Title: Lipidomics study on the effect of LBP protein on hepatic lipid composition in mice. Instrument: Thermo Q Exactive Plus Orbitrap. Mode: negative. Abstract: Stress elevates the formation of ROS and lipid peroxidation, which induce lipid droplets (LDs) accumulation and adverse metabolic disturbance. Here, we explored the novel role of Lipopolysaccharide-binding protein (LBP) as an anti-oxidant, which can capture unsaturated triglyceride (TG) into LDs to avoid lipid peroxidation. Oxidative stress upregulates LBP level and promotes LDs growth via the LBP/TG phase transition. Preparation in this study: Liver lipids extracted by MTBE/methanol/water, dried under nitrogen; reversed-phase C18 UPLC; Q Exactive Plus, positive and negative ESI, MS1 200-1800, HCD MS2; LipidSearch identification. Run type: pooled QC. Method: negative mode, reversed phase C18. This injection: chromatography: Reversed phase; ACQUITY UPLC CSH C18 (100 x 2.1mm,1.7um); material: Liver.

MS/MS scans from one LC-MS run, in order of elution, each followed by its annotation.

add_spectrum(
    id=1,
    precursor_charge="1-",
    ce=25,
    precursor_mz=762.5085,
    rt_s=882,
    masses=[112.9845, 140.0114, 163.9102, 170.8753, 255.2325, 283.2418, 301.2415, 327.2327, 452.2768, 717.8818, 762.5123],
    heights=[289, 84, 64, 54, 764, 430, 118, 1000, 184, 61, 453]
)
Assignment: [M-H]- of PE 16:0_22:6, C43H74NO8P (rule-based lipid annotation). Chain lengths come from the fragments; sn-positions and double-bond positions are open.
Assigned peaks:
- 762.5123 = precursor
- 452.2768 = C21H43NO7P-
- 327.2327 = C22H31O2-
- 301.2415 = C20H31NO-•
- 255.2325 = C16H31O2-
- 140.0114 = C2H7NO4P-

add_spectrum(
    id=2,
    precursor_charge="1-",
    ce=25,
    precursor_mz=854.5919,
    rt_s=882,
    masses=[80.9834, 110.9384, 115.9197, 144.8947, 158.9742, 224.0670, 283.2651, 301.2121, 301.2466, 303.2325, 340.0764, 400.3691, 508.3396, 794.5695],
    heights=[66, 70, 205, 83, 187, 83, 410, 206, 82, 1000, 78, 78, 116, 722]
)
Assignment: Lipid: PC 18:0_20:4 (C46H84NO8P, [M+HCOO]-).
Assigned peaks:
- 794.5695 = C45H81NO8P- loss of C2H4O2
- 508.3396 = C25H51NO7P-
- 303.2325 = C20H31O2-
- 80.9834 = HO5-

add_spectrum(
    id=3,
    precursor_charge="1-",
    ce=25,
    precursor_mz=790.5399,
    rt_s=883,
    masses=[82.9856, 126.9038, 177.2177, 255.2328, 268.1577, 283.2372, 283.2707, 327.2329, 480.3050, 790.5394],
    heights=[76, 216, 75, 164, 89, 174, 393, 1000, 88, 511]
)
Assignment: Lipid PE 40:6 (C45H78NO8P, [M-H]-); chains and positions are not fixed. Estimated probability 0.90.
Assigned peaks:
- 790.5394 = precursor
- 327.2329 = C22H31O2-
- 255.2328 = C16H31O2-

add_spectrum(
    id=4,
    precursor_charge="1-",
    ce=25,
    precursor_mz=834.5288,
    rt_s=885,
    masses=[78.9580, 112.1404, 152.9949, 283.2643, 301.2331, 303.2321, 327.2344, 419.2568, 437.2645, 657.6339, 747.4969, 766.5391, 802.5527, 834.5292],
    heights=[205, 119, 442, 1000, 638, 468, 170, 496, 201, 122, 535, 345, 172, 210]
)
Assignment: Fragments are those of a phosphatidylserine. Mass fits PS 18:0_22:6, C46H78NO10P, as [M-H]-.
Assigned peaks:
- 834.5292 = precursor
- 747.4969 = C43H72O8P- loss of C3H5NO2
- 419.2568 = C21H40O6P-
- 303.2321 = C20H31O2-
- 283.2643 = C18H35O2-
- 152.9949 = C3H6O5P-
- 78.9580 = O3P-

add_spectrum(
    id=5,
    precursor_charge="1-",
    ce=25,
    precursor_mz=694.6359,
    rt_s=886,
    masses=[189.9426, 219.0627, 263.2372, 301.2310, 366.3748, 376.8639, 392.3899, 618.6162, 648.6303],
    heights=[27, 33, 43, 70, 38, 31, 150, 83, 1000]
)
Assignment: Composition C43H84NO5-; not identified further. Estimated probability 1.00.
Assigned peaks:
- 648.6303 = C42H82NO3- loss of CH2O2
- 392.3899 = C26H50NO-
- 263.2372 = C18H31O-

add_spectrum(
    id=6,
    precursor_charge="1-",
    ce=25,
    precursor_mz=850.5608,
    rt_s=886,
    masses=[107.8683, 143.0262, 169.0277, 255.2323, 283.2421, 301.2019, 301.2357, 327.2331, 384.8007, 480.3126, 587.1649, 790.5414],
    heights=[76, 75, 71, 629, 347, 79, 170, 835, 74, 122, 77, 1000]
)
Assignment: [M+HCOO]- of PC 16:0_22:6, C46H80NO8P (rule-based lipid annotation). Chain lengths come from the fragments; sn-positions and double-bond positions are open.
Assigned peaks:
- 480.3126 = C30H42NO4-
- 327.2331 = C22H31O2-
- 301.2019 = C16H29O5-
- 283.2421 = C21H31-
- 255.2323 = C16H31O2-
- 169.0277 = C4H10O5P-

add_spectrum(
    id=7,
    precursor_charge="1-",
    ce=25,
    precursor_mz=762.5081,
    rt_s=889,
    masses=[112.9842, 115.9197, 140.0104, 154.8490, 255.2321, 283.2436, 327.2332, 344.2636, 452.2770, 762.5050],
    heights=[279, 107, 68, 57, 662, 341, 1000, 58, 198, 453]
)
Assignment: Fragments are those of a phosphatidylethanolamine. Mass fits PE 16:0_22:6, C43H74NO8P, as [M-H]-.
Assigned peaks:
- 762.5050 = precursor
- 452.2770 = C21H43NO7P-
- 327.2332 = C22H31O2-
- 283.2436 = C21H31-
- 255.2321 = C16H31O2-

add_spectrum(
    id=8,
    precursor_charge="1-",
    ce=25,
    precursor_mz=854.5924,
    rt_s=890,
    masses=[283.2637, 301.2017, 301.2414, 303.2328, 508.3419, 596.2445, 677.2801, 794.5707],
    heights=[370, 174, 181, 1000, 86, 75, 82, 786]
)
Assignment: Lipid: PC 18:0_20:4 (C46H84NO8P, [M+HCOO]-).
Assigned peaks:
- 794.5707 = C45H81NO8P- loss of C2H4O2
- 508.3419 = C25H51NO7P-
- 303.2328 = C20H31O2-
- 301.2414 = C20H31NO-•
- 301.2017 = C16H29O5-
- 283.2637 = C18H35O2-

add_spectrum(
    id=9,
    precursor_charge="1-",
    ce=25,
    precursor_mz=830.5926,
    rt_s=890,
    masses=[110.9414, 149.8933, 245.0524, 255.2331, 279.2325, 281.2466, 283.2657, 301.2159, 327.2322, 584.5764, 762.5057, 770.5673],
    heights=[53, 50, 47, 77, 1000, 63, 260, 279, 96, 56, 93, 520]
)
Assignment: PC 18:0_18:2, C44H84NO8P, [M+HCOO]-; phosphatidylcholine by its class-specific fragments.
Assigned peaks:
- 584.5764 = C40H74NO-
- 327.2322 = C22H31O2-
- 279.2325 = C18H31O2-
- 255.2331 = C16H31O2-

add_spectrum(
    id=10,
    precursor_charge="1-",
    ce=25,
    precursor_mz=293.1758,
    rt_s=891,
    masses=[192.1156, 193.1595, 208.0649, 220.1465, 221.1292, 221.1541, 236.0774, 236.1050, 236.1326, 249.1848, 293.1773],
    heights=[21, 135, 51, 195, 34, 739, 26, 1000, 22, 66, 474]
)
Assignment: Composition C17H25O4-; not identified further. Estimated probability 1.00.
Assigned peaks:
- 293.1773 = precursor
- 236.1050 = C13H16O4-•
- 221.1541 = C14H21O2- loss of C3H4O2
- 220.1465 = C14H20O2-•
- 193.1595 = C13H21O-

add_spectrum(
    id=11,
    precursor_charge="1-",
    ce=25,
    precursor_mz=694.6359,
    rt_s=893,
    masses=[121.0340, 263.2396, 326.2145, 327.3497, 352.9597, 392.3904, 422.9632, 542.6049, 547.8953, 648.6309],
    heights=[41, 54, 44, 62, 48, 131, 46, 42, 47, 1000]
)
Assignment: Composition C43H84NO5-; not identified further. Estimated probability 1.00.
Assigned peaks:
- 648.6309 = C42H82NO3- loss of CH2O2
- 392.3904 = C26H50NO-

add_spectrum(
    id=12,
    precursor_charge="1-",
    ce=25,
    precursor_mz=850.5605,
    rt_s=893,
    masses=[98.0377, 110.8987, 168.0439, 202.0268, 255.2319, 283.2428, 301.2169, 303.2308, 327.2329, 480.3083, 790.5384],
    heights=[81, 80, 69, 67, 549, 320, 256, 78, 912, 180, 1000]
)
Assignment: Lipid: PC 16:0_22:6 (C46H80NO8P, [M+HCOO]-).
Assigned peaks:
- 790.5384 = C45H77NO8P- loss of C2H4O2
- 480.3083 = C23H47NO7P-
- 327.2329 = C22H31O2-
- 301.2169 = C20H29O2-
- 283.2428 = C21H31-
- 255.2319 = C16H31O2-
- 202.0268 = C7H9NO4P-
- 168.0439 = C4H11NO4P-
